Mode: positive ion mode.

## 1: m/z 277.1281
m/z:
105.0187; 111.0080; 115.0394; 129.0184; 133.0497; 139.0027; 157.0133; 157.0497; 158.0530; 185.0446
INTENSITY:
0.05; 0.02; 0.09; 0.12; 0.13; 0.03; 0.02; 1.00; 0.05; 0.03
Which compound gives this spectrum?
C12H20O7, seen as [M+H]+. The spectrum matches Triethyl citrate, CCOC(=O)CC(O)(CC(=O)OCC)C(=O)OCC (MSI level 2). Class: Organic acids and derivatives > Carboxylic acids and derivatives. It comes off at 3356 s.
Peaks:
- 105.0187 C3H5O4+
- 115.0394 C5H7O3+
- 129.0184 C5H5O4+
- 133.0497 C5H9O4+
- 157.0497 C7H9O4+

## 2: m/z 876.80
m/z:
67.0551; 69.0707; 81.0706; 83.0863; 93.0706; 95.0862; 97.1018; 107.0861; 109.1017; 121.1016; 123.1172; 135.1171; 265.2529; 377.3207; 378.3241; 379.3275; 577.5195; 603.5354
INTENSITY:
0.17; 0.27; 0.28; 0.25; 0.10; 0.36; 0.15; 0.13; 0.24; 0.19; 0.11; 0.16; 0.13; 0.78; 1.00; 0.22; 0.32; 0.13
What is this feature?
Precursor ion composition C55H106NO6+; no structure assigned. It comes off at 3351 s.
Peaks:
- 67.0551 C5H7+
- 69.0707 C5H9+
- 81.0706 C6H9+
- 83.0863 C6H11+
- 93.0706 C7H9+
- 95.0862 C7H11+
- 97.1018 C7H13+
- 107.0861 C8H11+
- 109.1017 C8H13+
- 121.1016 C9H13+
- 123.1172 C9H15+
- 265.2529 C18H33O+
- 377.3207 C28H41+
- 378.3241 C20H44NO5+
- 577.5195 C37H69O4+
- 603.5354 C39H71O4+

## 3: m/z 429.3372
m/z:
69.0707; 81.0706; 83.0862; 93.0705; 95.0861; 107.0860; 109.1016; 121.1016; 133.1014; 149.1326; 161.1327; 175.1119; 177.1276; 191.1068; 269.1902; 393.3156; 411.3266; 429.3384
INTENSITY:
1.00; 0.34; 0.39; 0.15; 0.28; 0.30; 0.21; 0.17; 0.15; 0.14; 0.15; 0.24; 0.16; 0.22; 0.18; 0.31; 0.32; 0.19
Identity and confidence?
C28H44O3, seen as [M+H]+. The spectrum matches Ergosterol peroxide, CC(C)C(C)C=CC(C)C1CCC2C1(C)CCC1C23C=CC2(CC(O)CCC12C)OO3 (MSI level 2). Compound class: Lipids and lipid-like molecules > Steroids and steroid derivatives. It comes off at 3368 s.
Peaks:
- 69.0707 C5H9+
- 81.0706 C6H9+
- 83.0862 C6H11+
- 93.0705 C7H9+
- 95.0861 C7H11+
- 107.0860 C8H11+
- 109.1016 C8H13+
- 121.1016 C9H13+
- 133.1014 C10H13+
- 161.1327 C12H17+
- 175.1119 C12H15O+
- 191.1068 C12H15O2+
- 269.1902 C19H25O+
- 393.3156 C28H41O+ loss of 2 H2O
- 411.3266 C28H43O2+ loss of H2O
- 429.3384 precursor

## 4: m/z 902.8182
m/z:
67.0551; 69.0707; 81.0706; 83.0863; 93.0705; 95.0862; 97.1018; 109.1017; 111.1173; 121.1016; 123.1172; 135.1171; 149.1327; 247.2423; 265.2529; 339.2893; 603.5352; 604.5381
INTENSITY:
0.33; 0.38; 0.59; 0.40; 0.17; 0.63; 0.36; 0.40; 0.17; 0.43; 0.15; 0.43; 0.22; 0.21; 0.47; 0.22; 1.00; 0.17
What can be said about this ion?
triacylglycerol; TG 54:3; C57H104O6; [M+NH4]+. Sum composition; the individual chains are not resolved. It comes off at 3398 s.
Peaks:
- 67.0551 C5H7+
- 69.0707 C5H9+
- 81.0706 C6H9+
- 83.0863 C6H11+
- 93.0705 C7H9+
- 95.0862 C7H11+
- 97.1018 C7H13+
- 109.1017 C8H13+
- 111.1173 C8H15+
- 121.1016 C9H13+
- 123.1172 C9H15+
- 247.2423 C18H31+
- 265.2529 C18H33O+
- 339.2893 C21H39O3+
- 603.5352 C39H71O4+

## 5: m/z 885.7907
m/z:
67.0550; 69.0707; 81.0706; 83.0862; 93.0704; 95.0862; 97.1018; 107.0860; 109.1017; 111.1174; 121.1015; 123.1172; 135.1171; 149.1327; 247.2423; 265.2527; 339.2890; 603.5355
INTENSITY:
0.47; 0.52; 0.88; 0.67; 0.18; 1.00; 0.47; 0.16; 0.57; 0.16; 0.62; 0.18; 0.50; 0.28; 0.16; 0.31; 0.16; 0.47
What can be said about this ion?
Lipid TG 54:3 (C57H104O6, [M+H]+), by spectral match. (triacylglycerol). It comes off at 3391 s.
Peaks:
- 67.0550 C5H7+
- 69.0707 C5H9+
- 81.0706 C6H9+
- 83.0862 C6H11+
- 95.0862 C7H11+
- 97.1018 C7H13+
- 109.1017 C8H13+
- 111.1174 C8H15+
- 121.1015 C9H13+
- 123.1172 C9H15+
- 247.2423 C18H31+
- 265.2527 C18H33O+
- 603.5355 C39H71O4+

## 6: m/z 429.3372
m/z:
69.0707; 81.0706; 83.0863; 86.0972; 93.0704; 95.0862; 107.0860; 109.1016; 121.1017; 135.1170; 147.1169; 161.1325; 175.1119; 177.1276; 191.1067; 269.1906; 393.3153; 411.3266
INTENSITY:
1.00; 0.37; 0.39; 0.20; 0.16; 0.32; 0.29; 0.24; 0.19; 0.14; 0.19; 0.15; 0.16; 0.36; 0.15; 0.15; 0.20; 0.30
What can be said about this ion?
Level 2: Ergosterol peroxide | C28H44O3 | [M+H]+ | CC(C)C(C)C=CC(C)C1CCC2C1(C)CCC1C23C=CC2(CC(O)CCC12C)OO3. Belongs to Lipids and lipid-like molecules / Steroids and steroid derivatives. It comes off at 3409 s.
Peaks:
- 69.0707 C5H9+
- 81.0706 C6H9+
- 83.0863 C6H11+
- 93.0704 C7H9+
- 95.0862 C7H11+
- 107.0860 C8H11+
- 109.1016 C8H13+
- 121.1017 C9H13+
- 147.1169 C11H15+
- 161.1325 C12H17+
- 175.1119 C12H15O+
- 191.1067 C12H15O2+
- 269.1906 C19H25O+
- 393.3153 C28H41O+ loss of 2 H2O
- 411.3266 C28H43O2+ loss of H2O

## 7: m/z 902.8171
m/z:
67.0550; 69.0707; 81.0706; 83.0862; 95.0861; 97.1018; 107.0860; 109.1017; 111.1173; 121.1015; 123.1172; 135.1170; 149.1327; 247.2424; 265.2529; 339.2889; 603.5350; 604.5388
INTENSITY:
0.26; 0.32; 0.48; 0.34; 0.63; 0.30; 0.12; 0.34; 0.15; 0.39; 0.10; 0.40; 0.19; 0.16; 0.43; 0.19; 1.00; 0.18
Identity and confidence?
Level 3: TG 54:3 | C57H104O6 | [M+NH4]+. It comes off at 3377 s.
Peaks:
- 67.0550 C5H7+
- 69.0707 C5H9+
- 81.0706 C6H9+
- 83.0862 C6H11+
- 95.0861 C7H11+
- 97.1018 C7H13+
- 107.0860 C8H11+
- 109.1017 C8H13+
- 111.1173 C8H15+
- 121.1015 C9H13+
- 123.1172 C9H15+
- 247.2424 C18H31+
- 265.2529 C18H33O+
- 603.5350 C39H71O4+

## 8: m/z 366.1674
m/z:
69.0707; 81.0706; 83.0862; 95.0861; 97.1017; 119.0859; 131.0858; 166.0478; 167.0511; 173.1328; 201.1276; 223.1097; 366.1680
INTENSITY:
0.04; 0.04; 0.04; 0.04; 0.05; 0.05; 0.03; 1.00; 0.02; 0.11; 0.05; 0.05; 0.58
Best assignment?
No annotation. It comes off at 3375 s.

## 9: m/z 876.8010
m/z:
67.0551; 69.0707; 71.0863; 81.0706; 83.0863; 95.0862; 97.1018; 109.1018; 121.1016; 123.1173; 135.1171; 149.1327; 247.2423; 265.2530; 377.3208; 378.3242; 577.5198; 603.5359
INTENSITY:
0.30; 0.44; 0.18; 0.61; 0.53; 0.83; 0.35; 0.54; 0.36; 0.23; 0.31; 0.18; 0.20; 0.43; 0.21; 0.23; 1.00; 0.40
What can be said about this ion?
Level 4: C55H106NO6+. It comes off at 3371 s.
Peaks:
- 67.0551 C5H7+
- 69.0707 C5H9+
- 71.0863 C5H11+
- 81.0706 C6H9+
- 83.0863 C6H11+
- 95.0862 C7H11+
- 97.1018 C7H13+
- 109.1018 C8H13+
- 121.1016 C9H13+
- 123.1173 C9H15+
- 247.2423 C18H31+
- 265.2530 C18H33O+
- 377.3208 C28H41+
- 378.3242 C20H44NO5+
- 577.5198 C37H69O4+
- 603.5359 C39H71O4+

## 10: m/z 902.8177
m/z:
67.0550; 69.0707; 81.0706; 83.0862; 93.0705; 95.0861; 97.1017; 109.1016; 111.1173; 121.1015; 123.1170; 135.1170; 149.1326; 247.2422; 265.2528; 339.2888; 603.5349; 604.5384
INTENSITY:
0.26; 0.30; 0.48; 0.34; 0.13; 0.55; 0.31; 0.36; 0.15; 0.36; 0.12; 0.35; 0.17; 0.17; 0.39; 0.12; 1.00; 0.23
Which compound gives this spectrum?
[M+NH4]+ of TG 54:3, C57H104O6 (rule-based lipid annotation). Only the total of carbons and double bonds is known. It comes off at 3357 s.
Peaks:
- 67.0550 C5H7+
- 69.0707 C5H9+
- 81.0706 C6H9+
- 83.0862 C6H11+
- 93.0705 C7H9+
- 95.0861 C7H11+
- 97.1017 C7H13+
- 109.1016 C8H13+
- 111.1173 C8H15+
- 121.1015 C9H13+
- 123.1170 C9H15+
- 247.2422 C18H31+
- 265.2528 C18H33O+
- 603.5349 C39H71O4+

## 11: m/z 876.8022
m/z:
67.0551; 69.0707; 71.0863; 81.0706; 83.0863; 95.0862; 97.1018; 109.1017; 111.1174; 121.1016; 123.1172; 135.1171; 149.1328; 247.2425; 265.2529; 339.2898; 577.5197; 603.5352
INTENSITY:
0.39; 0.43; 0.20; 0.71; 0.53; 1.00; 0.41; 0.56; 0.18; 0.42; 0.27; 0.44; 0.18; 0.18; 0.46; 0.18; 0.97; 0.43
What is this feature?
[M+NH4]+ of TG 52:2, C55H102O6 (rule-based lipid annotation). It comes off at 3392 s.
Peaks:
- 67.0551 C5H7+
- 69.0707 C5H9+
- 71.0863 C5H11+
- 81.0706 C6H9+
- 83.0863 C6H11+
- 95.0862 C7H11+
- 97.1018 C7H13+
- 109.1017 C8H13+
- 111.1174 C8H15+
- 121.1016 C9H13+
- 123.1172 C9H15+
- 247.2425 C18H31+
- 265.2529 C18H33O+
- 339.2898 C21H39O3+
- 577.5197 C37H69O4+
- 603.5352 C39H71O4+

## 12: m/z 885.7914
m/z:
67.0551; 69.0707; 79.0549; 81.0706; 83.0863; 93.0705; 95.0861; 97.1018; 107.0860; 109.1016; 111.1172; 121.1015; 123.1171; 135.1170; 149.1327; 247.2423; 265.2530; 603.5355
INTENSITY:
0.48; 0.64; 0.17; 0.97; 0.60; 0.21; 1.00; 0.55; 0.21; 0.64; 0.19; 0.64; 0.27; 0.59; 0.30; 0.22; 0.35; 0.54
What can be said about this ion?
C57H104O6, seen as [M+H]+: TG 54:3. (triacylglycerol). It comes off at 3370 s.
Peaks:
- 67.0551 C5H7+
- 69.0707 C5H9+
- 81.0706 C6H9+
- 83.0863 C6H11+
- 95.0861 C7H11+
- 97.1018 C7H13+
- 109.1016 C8H13+
- 111.1172 C8H15+
- 121.1015 C9H13+
- 123.1171 C9H15+
- 247.2423 C18H31+
- 265.2530 C18H33O+
- 603.5355 C39H71O4+

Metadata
Sample origin: Aspergillus aculeatus
Acquired on: Q Exactive
Study design: Fungal artificial chromosome mass spectrometry (FAC-MS) study in which Aspergillus species extracts are used to detect metabolites from heterologously expressed biosynthetic gene clusters. Runs cover A. aculeatus, A. terreus and A. wentii, four each.
Project: FAC-MS A terreus
Keywords: FAC-MS
MassIVE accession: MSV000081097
